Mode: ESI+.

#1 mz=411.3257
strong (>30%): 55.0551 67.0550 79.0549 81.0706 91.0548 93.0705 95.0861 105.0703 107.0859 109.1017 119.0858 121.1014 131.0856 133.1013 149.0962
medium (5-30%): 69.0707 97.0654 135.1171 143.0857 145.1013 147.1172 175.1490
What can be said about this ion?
Ion formula C28H43O2+; adduct and structure open. (p = 0.99). Observed at 7.5 min. CE 60.
Assigned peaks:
m/z 55.0551 C4H7+
m/z 67.0550 C5H7+
m/z 69.0707 C5H9+
m/z 79.0549 C6H7+
m/z 81.0706 C6H9+
m/z 91.0548 C7H7+
m/z 93.0705 C7H9+
m/z 95.0861 C7H11+
m/z 97.0654 C6H9O+
m/z 105.0703 C8H9+
m/z 107.0859 C8H11+
m/z 109.1017 C8H13+
m/z 119.0858 C9H11+
m/z 121.1014 C9H13+
m/z 131.0856 C10H11+
m/z 133.1013 C10H13+
m/z 135.1171 C10H15+
m/z 143.0857 C11H11+
m/z 145.1013 C11H13+
m/z 147.1172 C11H15+
m/z 149.0962 C10H13O+
m/z 175.1490 C13H19+

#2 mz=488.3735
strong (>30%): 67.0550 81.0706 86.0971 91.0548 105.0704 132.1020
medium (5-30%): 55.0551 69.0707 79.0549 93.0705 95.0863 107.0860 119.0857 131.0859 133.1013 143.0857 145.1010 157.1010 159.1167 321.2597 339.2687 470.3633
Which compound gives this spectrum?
Ion formula C30H50NO4+; adduct and structure open. Class: Steroids and steroid derivatives. (p = 1.00). Observed at 7.5 min. CE 60.
Assigned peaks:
m/z 55.0551 C4H7+
m/z 67.0550 C5H7+
m/z 69.0707 C5H9+
m/z 79.0549 C6H7+
m/z 81.0706 C6H9+
m/z 86.0971 C5H12N+
m/z 91.0548 C7H7+
m/z 93.0705 C7H9+
m/z 95.0863 C7H11+
m/z 105.0704 C8H9+
m/z 107.0860 C8H11+
m/z 119.0857 C9H11+
m/z 131.0859 C10H11+
m/z 132.1020 C6H14NO2+
m/z 133.1013 C10H13+
m/z 143.0857 C11H11+
m/z 145.1010 C11H13+
m/z 157.1010 C12H13+
m/z 159.1167 C12H15+

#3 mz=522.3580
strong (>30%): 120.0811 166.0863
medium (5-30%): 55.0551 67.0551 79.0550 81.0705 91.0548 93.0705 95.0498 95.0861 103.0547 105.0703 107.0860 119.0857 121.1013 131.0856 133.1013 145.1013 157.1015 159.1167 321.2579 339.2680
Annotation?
Ion formula C33H48NO4+; adduct and structure open. (p = 0.99). Observed at 7.5 min. CE 60.
Ranked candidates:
CC(CCC(=O)NC(Cc1ccccc1)C(=O)O)C1CCC2C3CC=C4CC(O)CCC4(C)C3CCC12C as [M+H]+, p=30%
Phe-DCA, CC(CCC(=O)NC(Cc1ccccc1)C(=O)O)C1CCC2C3CCC4CC(O)CCC4(C)C3CC(O)C12C as [M+H-H2O]+, p=23%
not listed, p=47%
Assigned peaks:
m/z 55.0551 C4H7+
m/z 67.0551 C5H7+
m/z 79.0550 C6H7+
m/z 81.0705 C6H9+
m/z 91.0548 C7H7+
m/z 93.0705 C7H9+
m/z 95.0498 C6H7O+
m/z 95.0861 C7H11+
m/z 103.0547 C8H7+
m/z 105.0703 C8H9+
m/z 107.0860 C8H11+
m/z 119.0857 C9H11+
m/z 120.0811 C8H10N+
m/z 121.1013 C9H13+
m/z 131.0856 C10H11+
m/z 133.1013 C10H13+
m/z 145.1013 C11H13+
m/z 157.1015 C12H13+
m/z 159.1167 C12H15+
m/z 166.0863 C9H12NO2+

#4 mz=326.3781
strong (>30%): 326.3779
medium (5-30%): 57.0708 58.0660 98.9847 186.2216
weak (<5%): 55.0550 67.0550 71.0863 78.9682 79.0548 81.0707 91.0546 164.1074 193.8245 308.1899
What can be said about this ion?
Didecyl-dimethylammonium, CCCCCCCCCC[N+](C)(C)CCCCCCCCCC or a close isomer (C22H48N, [M]+). Class: Organonitrogen compounds. (p = 0.90). Observed at 7.6 min. CE 60.
Ranked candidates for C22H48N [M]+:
Didecyl-dimethylammonium, CCCCCCCCCC[N+](C)(C)CCCCCCCCCC, p=90%
dimethyl-bis(8-methylnonyl)azanium, CC(C)CCCCCCC[N+](C)(C)CCCCCCCC(C)C, p=3%
not listed, p=7%
Assigned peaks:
m/z 55.0550 C4H7+
m/z 57.0708 C4H9+
m/z 58.0660 C3H8N+
m/z 71.0863 C5H11+
m/z 186.2216 C12H28N+
m/z 326.3779 C22H48N+ precursor

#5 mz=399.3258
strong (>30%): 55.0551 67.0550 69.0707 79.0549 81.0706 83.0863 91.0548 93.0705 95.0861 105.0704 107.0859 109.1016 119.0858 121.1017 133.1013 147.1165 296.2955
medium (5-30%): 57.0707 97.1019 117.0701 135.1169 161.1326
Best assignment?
Ion formula C27H43O2+; adduct and structure open. Class: Steroids and steroid derivatives. (p = 0.99). Observed at 7.6 min. CE 60.
Ranked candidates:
3-hydroxy-5-cholestenoic acid, CC(CCCC(C)C1CCC2C3CC=C4CC(O)CCC4(C)C3CCC12C)C(=O)O as [M+H-H2O]+, p=12%
CC1CCC(C(C)C2CCC3C4CCC5C=CCCC5(C)C4CCC23C)OC1=O as [M+H]+ (in silico), p=10%
not listed, p=78%
Assigned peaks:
m/z 55.0551 C4H7+
m/z 57.0707 C4H9+
m/z 67.0550 C5H7+
m/z 69.0707 C5H9+
m/z 79.0549 C6H7+
m/z 81.0706 C6H9+
m/z 83.0863 C6H11+
m/z 91.0548 C7H7+
m/z 93.0705 C7H9+
m/z 95.0861 C7H11+
m/z 97.1019 C7H13+
m/z 105.0704 C8H9+
m/z 107.0859 C8H11+
m/z 109.1016 C8H13+
m/z 117.0701 C9H9+
m/z 119.0858 C9H11+
m/z 121.1017 C9H13+
m/z 133.1013 C10H13+
m/z 135.1169 C10H15+
m/z 147.1165 C11H15+
m/z 161.1326 C12H17+

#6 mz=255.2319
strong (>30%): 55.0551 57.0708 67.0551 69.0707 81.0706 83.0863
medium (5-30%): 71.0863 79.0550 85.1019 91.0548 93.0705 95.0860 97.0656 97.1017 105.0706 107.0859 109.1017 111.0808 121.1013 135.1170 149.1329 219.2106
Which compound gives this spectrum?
Ion formula C16H31O2+; adduct and structure open. (p = 1.00). Observed at 7.6 min. CE 60.
Assigned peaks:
m/z 55.0551 C4H7+
m/z 57.0708 C4H9+
m/z 67.0551 C5H7+
m/z 69.0707 C5H9+
m/z 71.0863 C5H11+
m/z 79.0550 C6H7+
m/z 81.0706 C6H9+
m/z 83.0863 C6H11+
m/z 85.1019 C6H13+
m/z 91.0548 C7H7+
m/z 93.0705 C7H9+
m/z 95.0860 C7H11+
m/z 97.0656 C6H9O+
m/z 97.1017 C7H13+
m/z 105.0706 C8H9+
m/z 107.0859 C8H11+
m/z 109.1017 C8H13+
m/z 111.0808 C7H11O+
m/z 121.1013 C9H13+
m/z 135.1170 C10H15+

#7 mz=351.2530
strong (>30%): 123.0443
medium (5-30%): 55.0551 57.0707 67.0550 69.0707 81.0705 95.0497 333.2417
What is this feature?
Ion C21H35O4+, likely [M+H]+ of C21H34O4; structure open. (p = 0.95). Observed at 7.7 min. CE 60.
Ranked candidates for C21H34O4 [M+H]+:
O=C(O)CCCCCCCCCCCCCCc1cc(O)cc(O)c1 (in silico), p=9%
[(2R)-1-(3,5-dihydroxyphenyl)tridecan-2-yl] acetate, CCCCCCCCCCCC(Cc1cc(O)cc(O)c1)OC(C)=O, p=6%
not listed, p=85%
Assigned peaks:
m/z 55.0551 C4H7+
m/z 57.0707 C4H9+
m/z 67.0550 C5H7+
m/z 69.0707 C5H9+
m/z 81.0705 C6H9+
m/z 95.0497 C6H7O+
m/z 123.0443 C7H7O2+

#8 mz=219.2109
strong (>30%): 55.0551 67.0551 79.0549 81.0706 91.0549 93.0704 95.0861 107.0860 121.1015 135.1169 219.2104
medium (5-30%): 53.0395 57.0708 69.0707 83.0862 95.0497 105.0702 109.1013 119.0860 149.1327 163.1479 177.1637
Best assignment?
Ion formula C16H27+; adduct and structure open. (p = 1.00). Observed at 7.7 min. CE 60.
Ranked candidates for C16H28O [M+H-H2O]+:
1-(2-ethylcyclopropyl)undeca-2,4-dien-6-ol, CCCCCC(O)C=CC=CCC1CC1CC, p=8%
CCC=CCC=CC=CC(O)CCCCCC (in silico), p=4%
not listed, p=88%
Assigned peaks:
m/z 53.0395 C4H5+
m/z 55.0551 C4H7+
m/z 57.0708 C4H9+
m/z 67.0551 C5H7+
m/z 69.0707 C5H9+
m/z 79.0549 C6H7+
m/z 81.0706 C6H9+
m/z 83.0862 C6H11+
m/z 91.0549 C7H7+
m/z 93.0704 C7H9+
m/z 95.0861 C7H11+
m/z 105.0702 C8H9+
m/z 107.0860 C8H11+
m/z 109.1013 C8H13+
m/z 119.0860 C9H11+
m/z 121.1015 C9H13+
m/z 135.1169 C10H15+
m/z 149.1327 C11H17+
m/z 163.1479 C12H19+
m/z 177.1637 C13H21+
m/z 219.2104 C16H27+ precursor

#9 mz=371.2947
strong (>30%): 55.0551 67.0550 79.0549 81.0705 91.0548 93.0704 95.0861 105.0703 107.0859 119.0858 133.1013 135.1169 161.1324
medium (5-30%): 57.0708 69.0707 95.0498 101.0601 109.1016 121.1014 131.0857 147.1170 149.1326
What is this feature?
Ion formula C25H39O2+; adduct and structure open. Class: Steroids and steroid derivatives. (p = 1.00). Observed at 7.8 min. CE 60.
Ranked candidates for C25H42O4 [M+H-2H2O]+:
Methyl Deoxycholate, COC(=O)CCC(C)C1CCC2C3CCC4CC(O)CCC4(C)C3CC(O)C12C, p=8%
COC(=O)CCC(C)C1CCC2C3CCC4CC(O)CCC4(C)C3C(O)CC12C, p=3%
not listed, p=89%
Assigned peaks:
m/z 55.0551 C4H7+
m/z 57.0708 C4H9+
m/z 67.0550 C5H7+
m/z 69.0707 C5H9+
m/z 79.0549 C6H7+
m/z 81.0705 C6H9+
m/z 91.0548 C7H7+
m/z 93.0704 C7H9+
m/z 95.0498 C6H7O+
m/z 95.0861 C7H11+
m/z 101.0601 C5H9O2+
m/z 105.0703 C8H9+
m/z 107.0859 C8H11+
m/z 109.1016 C8H13+
m/z 119.0858 C9H11+
m/z 121.1014 C9H13+
m/z 131.0857 C10H11+
m/z 133.1013 C10H13+
m/z 135.1169 C10H15+
m/z 147.1170 C11H15+
m/z 149.1326 C11H17+
m/z 161.1324 C12H17+

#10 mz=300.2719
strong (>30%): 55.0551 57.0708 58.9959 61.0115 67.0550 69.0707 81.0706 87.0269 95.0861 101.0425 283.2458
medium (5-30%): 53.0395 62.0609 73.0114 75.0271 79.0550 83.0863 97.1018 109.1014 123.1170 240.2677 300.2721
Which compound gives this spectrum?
Ion formula C18H38NS+; adduct and structure open. (p = 0.90). Observed at 7.9 min. CE 60.
Assigned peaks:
m/z 53.0395 C4H5+
m/z 55.0551 C4H7+
m/z 57.0708 C4H9+
m/z 58.9959 C2H3S+
m/z 61.0115 C2H5S+
m/z 67.0550 C5H7+
m/z 69.0707 C5H9+
m/z 73.0114 C3H5S+
m/z 75.0271 C3H7S+
m/z 79.0550 C6H7+
m/z 81.0706 C6H9+
m/z 83.0863 C6H11+
m/z 87.0269 C4H7S+
m/z 95.0861 C7H11+
m/z 97.1018 C7H13+
m/z 101.0425 C5H9S+
m/z 109.1014 C8H13+
m/z 123.1170 C9H15+
m/z 283.2458 C18H35S+
m/z 300.2721 C18H38NS+ precursor

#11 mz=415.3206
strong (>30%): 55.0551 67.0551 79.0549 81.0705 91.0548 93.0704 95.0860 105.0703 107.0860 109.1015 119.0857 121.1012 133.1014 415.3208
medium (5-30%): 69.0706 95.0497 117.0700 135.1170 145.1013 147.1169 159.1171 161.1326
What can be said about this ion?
Ion formula C27H43O3+; adduct and structure open. (p = 0.99). Observed at 8.0 min. CE 60.
Assigned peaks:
m/z 55.0551 C4H7+
m/z 67.0551 C5H7+
m/z 69.0706 C5H9+
m/z 79.0549 C6H7+
m/z 81.0705 C6H9+
m/z 91.0548 C7H7+
m/z 93.0704 C7H9+
m/z 95.0497 C6H7O+
m/z 95.0860 C7H11+
m/z 105.0703 C8H9+
m/z 107.0860 C8H11+
m/z 109.1015 C8H13+
m/z 117.0700 C9H9+
m/z 119.0857 C9H11+
m/z 121.1012 C9H13+
m/z 133.1014 C10H13+
m/z 135.1170 C10H15+
m/z 145.1013 C11H13+
m/z 147.1169 C11H15+
m/z 159.1171 C12H15+
m/z 161.1326 C12H17+
m/z 415.3208 C27H43O3+ precursor

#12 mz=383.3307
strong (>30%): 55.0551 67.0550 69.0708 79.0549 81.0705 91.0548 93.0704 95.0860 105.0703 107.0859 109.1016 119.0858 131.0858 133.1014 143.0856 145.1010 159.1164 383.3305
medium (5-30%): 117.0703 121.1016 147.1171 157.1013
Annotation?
Ion formula C27H43O+; adduct and structure open. (p = 1.00). Observed at 8.0 min. CE 60.
Assigned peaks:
m/z 55.0551 C4H7+
m/z 67.0550 C5H7+
m/z 69.0708 C5H9+
m/z 79.0549 C6H7+
m/z 81.0705 C6H9+
m/z 91.0548 C7H7+
m/z 93.0704 C7H9+
m/z 95.0860 C7H11+
m/z 105.0703 C8H9+
m/z 107.0859 C8H11+
m/z 109.1016 C8H13+
m/z 117.0703 C9H9+
m/z 119.0858 C9H11+
m/z 121.1016 C9H13+
m/z 131.0858 C10H11+
m/z 133.1014 C10H13+
m/z 143.0856 C11H11+
m/z 145.1010 C11H13+
m/z 147.1171 C11H15+
m/z 157.1013 C12H13+
m/z 383.3305 C27H43O+ precursor

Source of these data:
Source: Rattus norvegicus
Acquired on: Thermo Q Exactive Orbitrap
Dose: 0.07875 g/kg body weight
Treatment: Rhododendron molle extract
Time: 2 weeks
Material: feces
Health: CCl4-induced liver fibrosis
Project: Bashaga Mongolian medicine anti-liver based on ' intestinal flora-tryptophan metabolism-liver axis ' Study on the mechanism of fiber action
